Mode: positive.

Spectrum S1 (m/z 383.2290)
strong (>30%): 127.0870 [C6H11N2O+] 155.0821 [C7H11N2O2+] 167.0817 [C8H11N2O2+] 195.0768 [C9H11N2O3+ loss of C9H20N2O2] 217.1340 [C13H17N2O+ loss of C5H14N2O4] 229.1550 [C11H21N2O3+ loss of C7H10N2O2] 244.1660 [C11H22N3O3+ loss of C7H9NO2]
medium (5-30%): 102.0554 [C4H8NO2+] 115.0393 [C5H7O3+] 116.0707 [C5H10NO2+] 120.0811 [C8H10N+] 129.1022 [C6H13N2O+] 130.0863 [C6H12NO2+] 147.1134 [C6H15N2O2+] 178.0505 [C9H8NO3+] 181.0979 [C9H13N2O2+] 183.1493 [C10H19N2O+] 185.0927 [C8H13N2O3+ loss of C10H18N2O2] 196.0613 [C9H10NO4+ loss of C9H21N3O] 213.0872 [C9H13N2O4+ loss of C9H18N2O] 226.1557 [C11H20N3O2+ loss of C7H11NO3] 230.1585 245.1289 245.1695 259.0730 264.1341 [C13H18N3O3+ loss of C5H13NO2] 286.1757 [C13H24N3O4+ loss of C5H7NO] 383.2276 [precursor]
Assignment: Likely formula C18H30N4O5 ([M+H]+, ion C18H31N4O5+). Class: Polypeptides. Estimated probability 0.95. tR 2.7 min.

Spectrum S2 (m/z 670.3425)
strong (>30%): 227.1040 670.3435 [precursor]
medium (5-30%): 126.0556 [C6H8NO2+] 195.1135 [C10H15N2O2+] 199.1087 [C9H15N2O3+] 324.1561 340.1868 409.2444 437.2402 573.2893 [C24H41N6O10+ loss of C5H7NO]
weak (<5%): 98.0610 [C5H8NO+] 167.1179 [C9H15N2O+] 197.1286 [C10H17N2O2+] 215.1395 [C10H19N2O3+] 216.0989 217.0828 228.1060 228.1336 [C10H18N3O3+] 234.1092 296.1603 325.1580 438.2424 454.2295 455.2169 [C20H31N4O8+] 551.2825 [C25H39N6O8+ loss of C4H9NO3] 552.2709 [C25H38N5O9+ loss of C4H10N2O2] 569.2938 [C25H41N6O9+ loss of C4H7NO2] 574.2919
Assignment: Likely formula C29H47N7O11 ([M+H]+, ion C29H48N7O11+). Class: Polypeptides. Estimated probability 0.99. tR 2.7 min.

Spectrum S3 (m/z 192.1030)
strong (>30%): 108.0806 [C7H10N+ loss of C4H4O2] 134.0598 [C8H8NO+ loss of C3H6O] 149.0843 150.0925 [C9H12NO+ loss of C2H2O] 192.1026 [precursor]
medium (5-30%): 106.0649 [C7H8N+ loss of C4H6O2] 107.0730 110.0701 117.0595 148.0766 [C9H10NO+ loss of C2H4O] 151.0945 174.0928 [C11H12NO+ loss of H2O]
weak (<5%): 72.9371 79.0529 [C6H7+ loss of C5H7NO2] 82.0122 109.0845 120.0788 122.0601 [C7H8NO+ loss of C4H6O] 122.1003 130.0863 131.0688 132.0837 135.0612 151.1323 152.0991 160.0703 164.1067 [C10H14NO+ loss of CO] 181.0780
Assignment: Composition C11H14NO2+; not identified further. Class: Pyridines and derivatives. Estimated probability 1.00. tR 2.8 min.

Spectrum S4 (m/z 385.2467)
strong (>30%): 127.0870 [C6H11N2O+] 155.0827 [C7H11N2O2+] 215.1406 [C10H19N2O3+ loss of C8H14N2O2]
medium (5-30%): 86.0969 [C5H12N+] 110.0718 [C5H8N3+] 116.0715 [C5H10NO2+] 129.1035 [C6H13N2O+] 143.1204 169.1347 [C9H17N2O+] 171.1146 [C8H15N2O2+] 183.1492 [C10H19N2O+] 216.1428 255.1354 272.1621
weak (<5%): 84.0800 [C5H10N+] 120.0821 128.0729 128.0901 132.0673 [C5H10NO3+] 148.0784 156.0828 199.1097 211.1461 226.1563 240.1722 266.1255 268.1680 273.1600
Assignment: Likely formula C18H32N4O5 ([M+H]+, ion C18H33N4O5+). Class: Polypeptides. Estimated probability 0.97. tR 2.9 min.
Possible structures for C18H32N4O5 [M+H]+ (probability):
  CC(C)CC(N)C(=O)NCC(=O)N1CCCC1C(=O)NC(C(=O)O)C(C)C (in silico), p=0.09
  CCC(C)C(N)C(=O)NCC(=O)N1CCCC1C(=O)NC(C(=O)O)C(C)C (in silico), p=0.07
  none of these, p=0.84

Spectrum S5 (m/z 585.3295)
strong (>30%): 199.1102 226.1206 227.1051 229.1206 344.1840 472.2423 585.3280 [precursor]
medium (5-30%): 86.0976 [C5H12N+] 101.0725 [C4H9N2O+] 115.0873 [C5H11N2O+] 131.1196 [C6H15N2O+] 183.1517 198.1258 211.1460 217.1215 225.1245 [C11H17N2O3+] 228.1084 242.1521 247.1305 258.1113 314.1722 339.2044 345.1877 355.1635 [C15H23N4O6+] 357.1799 [C15H25N4O6+] 375.1906 455.2157 468.2495 [C21H34N5O7+ loss of C5H11NO2]
Assignment: Likely formula C26H44N6O9 ([M+H]+, ion C26H45N6O9+). Class: Carboxylic acids and derivatives. Estimated probability 0.95. tR 3.0 min.

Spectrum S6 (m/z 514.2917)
strong (>30%): 155.0831 [C7H11N2O2+] 284.1267 [C12H18N3O5+] 415.2212 [C18H31N4O7+ loss of C5H9NO]
medium (5-30%): 102.0560 [C4H8NO2+] 127.0879 [C6H11N2O+] 132.1034 [C6H14NO2+] 156.0858 159.0793 169.1355 [C9H17N2O+] 187.0735 197.1302 [C10H17N2O2+] 215.1411 231.1704 [C11H23N2O3+] 243.1360 244.1366 254.1517 256.1315 261.1466 285.1287 300.1563 [C13H22N3O5+] 302.1364 [C12H20N3O6+] 318.1673 369.2154 383.1955 397.2106 [C18H29N4O6+ loss of C5H11NO2] 416.2259 514.2913 [precursor]
weak (<5%): 183.1507 [C10H19N2O+]
Assignment: Likely formula C23H39N5O8 ([M+H]+, ion C23H40N5O8+). Estimated probability 0.95. tR 3.0 min.

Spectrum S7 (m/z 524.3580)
strong (>30%): 169.1385 [C11H18F+] 197.1338
medium (5-30%): 116.0736 170.1410 185.1697 [C12H22F+] 198.1366 211.1491 213.1653 215.1455 229.1604 [C16H21O+] 310.2202 312.2000
weak (<5%): 86.0994 183.1534 [C12H20F+] 186.1724 213.1302 214.1698 296.2046 311.2232 313.2010 381.2947 409.2916 425.2851
Assignment: Level 4: C28H44F3N5O | [M+H]+. tR 3.5 min.

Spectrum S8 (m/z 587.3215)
strong (>30%): 127.0871 [C6H11N2O+] 155.0824 [C7H11N2O2+] 183.1509 [C10H19N2O+] 211.1459 286.1768 [C13H24N3O4+] 344.1832
medium (5-30%): 86.0971 [C5H12N+] 116.0723 [C5H10NO2+] 120.0809 [C8H10N+] 156.0855 184.1540 189.1249 [C8H17N2O3+] 199.1087 [C9H15N2O3+] 212.1477 217.1350 [C13H17N2O+] 227.1042 229.1200 229.1547 [C11H21N2O3+] 233.1382 245.1282 [C14H17N2O2+] 247.1319 274.1544 284.1400 [C16H18N3O2+] 287.1806 302.1501 [C16H20N3O3+] 371.2086 399.2039 587.3238 [precursor]
Assignment: Likely formula C29H42N6O7 ([M+H]+, ion C29H43N6O7+). Class: Polypeptides. Estimated probability 0.95. tR 3.6 min.
Possible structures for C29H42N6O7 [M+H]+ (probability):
  CC(C)CC(NC(=O)C1CCCN1C(=O)C(Cc1ccccc1)NC(=O)C1CCCN1C(=O)CN)C(=O)NCC(=O)O (in silico), p=0.13
  CCC(C)C(NC(=O)C1CCCN1C(=O)C(Cc1ccccc1)NC(=O)C1CCCN1C(=O)CN)C(=O)NCC(=O)O (in silico), p=0.06
  none of these, p=0.81

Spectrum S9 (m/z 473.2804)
strong (>30%): 217.1356 [C13H17N2O+] 229.1573
medium (5-30%): 120.0820 [C8H10N+] 183.1514 [C10H19N2O+] 218.1399 230.1597 245.1311
weak (<5%): 155.0839 246.1345 284.1276 376.2254 [C20H30N3O4+ loss of C5H7NO]
Assignment: Likely formula C25H36N4O5 ([M+H]+, ion C25H37N4O5+). Class: Polypeptides. Estimated probability 0.99. tR 3.7 min.
Possible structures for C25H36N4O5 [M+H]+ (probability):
  CCC(C)C(NC(=O)C1CCCN1C(=O)C(Cc1ccccc1)NC(=O)C1CCCN1)C(=O)O (in silico), p=0.19
  CC(C)CC(NC(=O)C1CCCN1C(=O)C(Cc1ccccc1)NC(=O)C1CCCN1)C(=O)O (in silico), p=0.03
  none of these, p=0.78

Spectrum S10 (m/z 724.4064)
strong (>30%): 183.1507 [C10H19N2O+] 337.2254 365.2201 480.2839 724.4056 [precursor]
medium (5-30%): 155.0824 [C7H11N2O2+] 211.1448 [C11H19N2O2+] 217.1346 [C13H17N2O+] 240.1720 245.1298 252.1357 268.1671 326.2084 338.2273 366.2231 383.2299 399.2043 481.2862 581.3461 609.3412 610.3451 627.3532 [C32H47N6O7+ loss of C5H7NO]
weak (<5%): 246.1321 253.1377 482.2896 512.2882 582.3487 628.3566
Assignment: Likely formula C37H53N7O8 ([M+H]+, ion C37H54N7O8+). Class: Polypeptides. Estimated probability 0.99. tR 3.9 min.
Possible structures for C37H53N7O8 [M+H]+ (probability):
  CCC(C)C(NC(=O)C1CCCN1C(=O)CNC(=O)C1CCCN1C(=O)C(Cc1ccccc1)NC(=O)C1CCCN1)C(=O)N1CCCC1C(=O)O (in silico), p=0.15
  CC(C)CC(NC(=O)C1CCCN1C(=O)CNC(=O)C1CCCN1C(=O)C(Cc1ccccc1)NC(=O)C1CCCN1)C(=O)N1CCCC1C(=O)O (in silico), p=0.03
  none of these, p=0.82

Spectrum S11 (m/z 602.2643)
strong (>30%): 217.1339 [C13H17N2O+] 245.1279 [C14H17N2O2+] 340.1307
medium (5-30%): 116.0710 [C5H10NO2+] 120.0808 [C8H10N+] 167.0821 [C8H11N2O2+] 183.1494 [C10H19N2O+] 213.1227 [C10H17N2O3+] 215.0847 218.1362 229.1553 [C11H21N2O3+] 230.1136 [C9H16N3O4+] 243.0783 246.1304 257.0952 263.1386 [C14H19N2O3+] 341.1341 360.1897 361.1973 459.2050
weak (<5%): 211.1442 212.1027 215.1367 244.1235 258.0963 264.1428 460.2093 487.1942
Assignment: Likely formula C29H39N5O7S ([M+H]+, ion C29H40N5O7S+). Estimated probability 0.95. tR 4.0 min.
Possible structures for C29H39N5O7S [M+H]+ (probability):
  CSCCC(NC(=O)C1CCC(=O)N1)C(=O)N1CCCC1C(=O)NC(Cc1ccccc1)C(=O)N1CCCC1C(=O)O (in silico), p=0.22
  none of these, p=0.78

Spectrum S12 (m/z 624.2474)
strong (>30%): 624.2473 [precursor]
medium (5-30%): 380.1263 382.1737 481.1884 527.1939 528.1964
weak (<5%): 116.0703 [C5H10NO2+] 138.0526 217.0815 217.1330 218.1372 245.1277 250.1326 263.1400 265.0612 283.0691 285.1202 334.1177 340.1315 362.1126 379.1452 381.1283 482.1892 497.1488 509.1836 529.1937 580.2537 [C28H39N5NaO5S+ loss of CO2] 622.0291
Assignment: Likely formula C29H39N5O7S ([M+Na]+, ion C29H39N5NaO7S+). Estimated probability 0.97. tR 4.0 min.
Possible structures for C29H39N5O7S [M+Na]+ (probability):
  CSCCC(NC(=O)C1CCC(=O)N1)C(=O)N1CCCC1C(=O)NC(Cc1ccccc1)C(=O)N1CCCC1C(=O)O (in silico), p=0.15
  none of these, p=0.85

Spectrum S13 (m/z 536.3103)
strong (>30%): 229.1564 326.2086
medium (5-30%): 183.1133 [C9H15N2O2+] 195.1120 [C10H15N2O2+] 230.1590 327.2126
weak (<5%): 116.0732 126.0559 167.1187 183.1494 211.1099 213.1251 308.1630 328.2144
Assignment: Likely formula C26H41N5O7 ([M+H]+, ion C26H42N5O7+). Class: Polypeptides. Estimated probability 1.00. tR 4.1 min.
Possible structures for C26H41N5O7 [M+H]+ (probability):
  CCC(C)C(NC(=O)C1CCCN1C(=O)C1CCCN1C(=O)C(NC(=O)C1CCC(=O)N1)C(C)C)C(=O)O (in silico), p=0.10
  CC(C)CC(NC(=O)C1CCCN1C(=O)C1CCCN1C(=O)C(NC(=O)C1CCC(=O)N1)C(C)C)C(=O)O (in silico), p=0.06
  none of these, p=0.84

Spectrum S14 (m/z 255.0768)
strong (>30%): 181.0769 [C12H9N2+ loss of C2H2O3] 209.0713 [C13H9N2O+ loss of CH2O2] 227.0817 [C13H11N2O2+ loss of CO]
medium (5-30%): 110.0710 154.0649 [C11H8N+ loss of C3H3NO3] 155.0652 182.0615 [C12H8NO+ loss of C2H3NO2] 182.0771 210.0739 228.0862
weak (<5%): 87.0428 87.0576 100.0965 114.1044 130.0722 156.0961 163.1020 166.9835 167.0571 169.0758 172.0932 174.0565 181.2175 185.1641 199.0869 219.1364 231.1446 237.0644 [C14H9N2O2+ loss of H2O]
Assignment: Likely formula C14H10N2O3 ([M+H]+, ion C14H11N2O3+). Estimated probability 0.94. tR 4.8 min.
Possible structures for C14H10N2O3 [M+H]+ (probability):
  9H-Pyrido(3,4-b)indole-3-carboxylic acid, 1-acetyl-, CC(=O)c1nc(C(=O)O)cc2c1[nH]c1ccccc12, p=0.15
  O=C(O)c1cc2c([nH]c3ccccc32)c(C=CO)n1 (in silico), p=0.10
  none of these, p=0.75

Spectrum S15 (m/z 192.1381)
strong (>30%): 91.0541 [C7H7+ loss of C5H11NO] 119.0490 [C8H7O+ loss of C4H11N]
medium (5-30%): 92.0577 105.0737 109.0643 [C7H9O+ loss of C5H9N] 118.0644 [C8H8N+ loss of C4H10O] 120.0520 192.1382 [precursor]
weak (<5%): 80.9012 81.8750 87.0440 91.0090 96.0831 107.0885 108.0811 114.9464 121.0524 123.0817 126.9443 130.0832 132.9923 139.9818 144.9834 146.9647 149.0818 149.0964 164.1310 182.0767
Assignment: Composition C12H18NO+; not identified further. Class: Benzene and substituted derivatives. Estimated probability 1.00. tR 4.8 min.

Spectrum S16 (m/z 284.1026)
strong (>30%): 167.0603 [C11H7N2+ loss of C4H7NO3] 185.0712 [C11H9N2O+ loss of C4H5NO2] 238.0954 [C14H12N3O+ loss of CH2O2]
medium (5-30%): 99.9137 126.9802 140.0479 [C10H6N+ loss of C5H8N2O3] 166.9991 168.0646 171.9728 185.1090 [C12H13N2+ loss of C3HNO3] 186.0730 195.0557 [C12H7N2O+ loss of C3H7NO2] 197.0857 213.0659 [C12H9N2O2+ loss of C3H5NO] 281.9762
weak (<5%): 109.0642 [C7H9O+ loss of C8H5N3O2] 111.0758 113.9623 120.0861 144.0449 [C9H6NO+ loss of C6H8N2O2] 146.1039 177.0036 181.0719 185.0047 215.0510 227.0847 250.0058 277.3357
Assignment: Likely formula C15H13N3O3 ([M+H]+, ion C15H14N3O3+). Class: Indoles and derivatives. Estimated probability 0.95. tR 5.0 min.
Possible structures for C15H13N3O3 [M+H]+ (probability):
  2-(9H-pyrido[3,4-b]indole-3-carbonylamino)propanoic acid, CC(NC(=O)c1cc2c(cn1)[nH]c1ccccc12)C(=O)O, p=0.51
  CC(NC(=O)c1nccc2c1[nH]c1ccccc12)C(=O)O (in silico), p=0.08
  none of these, p=0.41

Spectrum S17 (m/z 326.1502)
strong (>30%): 167.0604 [C11H7N2+ loss of C7H13NO3] 185.0714 [C11H9N2O+ loss of C7H11NO2] 213.0665 [C12H9N2O2+ loss of C6H11NO] 280.1458 [C17H18N3O+ loss of CH2O2]
medium (5-30%): 93.0020 95.0878 95.9290 131.1064 140.0502 [C10H6N+ loss of C8H14N2O3] 149.0915 [C5H13N2O3+ loss of C13H7N] 152.0183 155.0453 [C6H7N2O3+ loss of C12H13N] 158.0772 168.0632 186.0724 194.0694 195.0577 [C12H7N2O+ loss of C6H13NO2] 196.0585 212.0820 [C12H10N3O+ loss of C6H10O2] 224.0797 [C13H10N3O+ loss of C5H10O2] 262.1346 [C17H16N3+ loss of CH2O2 + H2O] 281.1518 316.1920
weak (<5%): 95.0626 141.0538 [C7H9O3+ loss of C11H11N3] 181.1162 187.9612 279.0438
Assignment: Likely formula C18H19N3O3 ([M+H]+, ion C18H20N3O3+). Estimated probability 0.95. tR 6.1 min.
Possible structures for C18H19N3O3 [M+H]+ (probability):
  CC(C)CC(NC(=O)c1cc2c(cn1)[nH]c1ccccc12)C(=O)O, p=0.51
  CCC(C)C(NC(=O)c1cc2c(cn1)[nH]c1ccccc12)C(=O)O, p=0.07
  none of these, p=0.42

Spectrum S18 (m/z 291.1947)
strong (>30%): 233.1540 [C15H21O2+ loss of C3H6O] 249.1853 [C16H25O2+ loss of C2H2O]
medium (5-30%): 97.9979 149.1036 203.1037 217.1201 [C14H17O2+ loss of C4H10O] 217.1582 [C15H21O+ loss of C3H6O2] 219.1382 [C14H19O2+ loss of C4H8O] 234.1532 250.1916 251.1863 291.1969 [precursor]
weak (<5%): 95.0858 [C7H11+ loss of C11H16O3] 98.9763 112.1239 161.0627 169.0859 [C9H13O3+ loss of C9H14] 171.0100 183.1164 184.0654 188.1574 189.1567 191.1078 [C12H15O2+ loss of C6H12O] 202.0971 211.1059 211.1514 216.9445 227.0612
Assignment: Composition C18H27O3+; not identified further. Estimated probability 1.00. tR 6.5 min.
Possible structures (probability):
  COC(=O)CC(O)c1cc(C(C)(C)C)c(O)c(C(C)(C)C)c1 as [M+H-H2O]+, p=0.08
  1-(3,5-ditert-butyl-4-hydroxyphenyl)butane-1,3-dione, CC(=O)CC(=O)c1cc(C(C)(C)C)c(O)c(C(C)(C)C)c1 as [M+H]+, p=0.05
  none of these, p=0.87

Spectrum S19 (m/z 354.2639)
strong (>30%): 182.1171 [C10H16NO2+ loss of C10H20O2] 200.1282 [C10H18NO3+ loss of C10H18O] 312.2542 [C18H34NO3+ loss of C2H2O]
medium (5-30%): 86.0241 [C3H4NO2+] 93.0726 109.1023 [C8H13+] 111.0839 121.1028 [C9H13+] 123.0869 136.1107 [C9H14N+] 137.0971 [C9H13O+] 138.1016 140.1074 [C8H14NO+] 147.0855 154.1228 [C9H16NO+] 155.1047 164.1074 [C10H14NO+ loss of C10H22O3] 165.0913 [C10H13O2+ loss of C10H23NO2] 169.1022 [C13H13+ loss of C7H23NO4] 178.1218 [C11H16NO+ loss of C9H20O3] 183.1061 201.1321 224.1287 [C12H18NO3+ loss of C8H18O] 294.2427 [C18H32NO2+ loss of C2H4O2] 313.2587
weak (<5%): 95.0858 [C7H11+] 206.1189 238.1257
Assignment: Composition C20H36NO4+; not identified further. Estimated probability 1.00. tR 6.8 min.

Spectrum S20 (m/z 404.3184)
strong (>30%): 120.0818 [C8H10N+]
medium (5-30%): 103.0555 [C8H7+] 121.0850 131.0511 [C9H7O+] 166.0880 [C9H12NO2+]
weak (<5%): 60.9686 67.9925 92.0618 104.0557 107.0480 [C7H7O+] 109.1016 [C8H13+] 118.0611 123.0876 123.1185 136.0603 137.1290 149.0623 188.0932 193.0545 200.8653 230.9370 271.9323 279.2746 285.1317 286.1899 291.2224 297.1856 369.2485
Assignment: [M+H]+ of C25H41NO3. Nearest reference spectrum Phe-C16:0, CCCCCCCCCCCCCCCC(=O)NC(Cc1ccccc1)C(=O)O; the fit is partial, so an isomer is as likely. Alternative with the same formula: FA 16:0 amide of phenylalanine. tR 8.6 min.

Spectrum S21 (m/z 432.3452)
strong (>30%): 120.0809 [C8H10N+] 166.0868 [C9H12NO2+]
medium (5-30%): 93.0745 95.0816 103.0557 [C8H7+] 107.0526 119.0887 121.0847 123.1225 131.0507 [C9H7O+] 167.0881 182.8934 184.8892 231.1280 345.8019 359.2032 370.1696
weak (<5%): 109.1005 [C8H13+] 131.0922 132.0475 149.0604 [C9H9O2+] 149.0968 [C10H13O+] 196.9776 201.8618 221.1358 275.2437 293.2005 417.3192
Assignment: Composition C27H46NO3+; not identified further. Estimated probability 0.98. tR 9.2 min.

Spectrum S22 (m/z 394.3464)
strong (>30%): 394.3473 [precursor]
medium (5-30%): 134.0968 [C9H12N+] 322.2529 [C23H32N+ (*C(C)(C)c1ccc(Nc2ccc(C(C)(C)CC(C)(C)C)cc2)cc1)] 323.2578
weak (<5%): 133.0894 135.0995 251.1651 252.1698 282.2236 324.2639
Assignment: Level 2: DODPA | C28H43N | [M+H]+ | CC(C)(CC(C)(C)C)c1ccc(Nc2ccc(C(C)(C)CC(C)(C)C)cc2)cc1. tR 10.1 min.

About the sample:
Source given for the study: environmental samples
Mass spectrometer: maXis
Preparation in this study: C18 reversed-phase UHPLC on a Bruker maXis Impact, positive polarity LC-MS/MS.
Material: bacterial isolate
Setting: cave
Dataset: Cave Bacteria Metabolic Profiling
MassIVE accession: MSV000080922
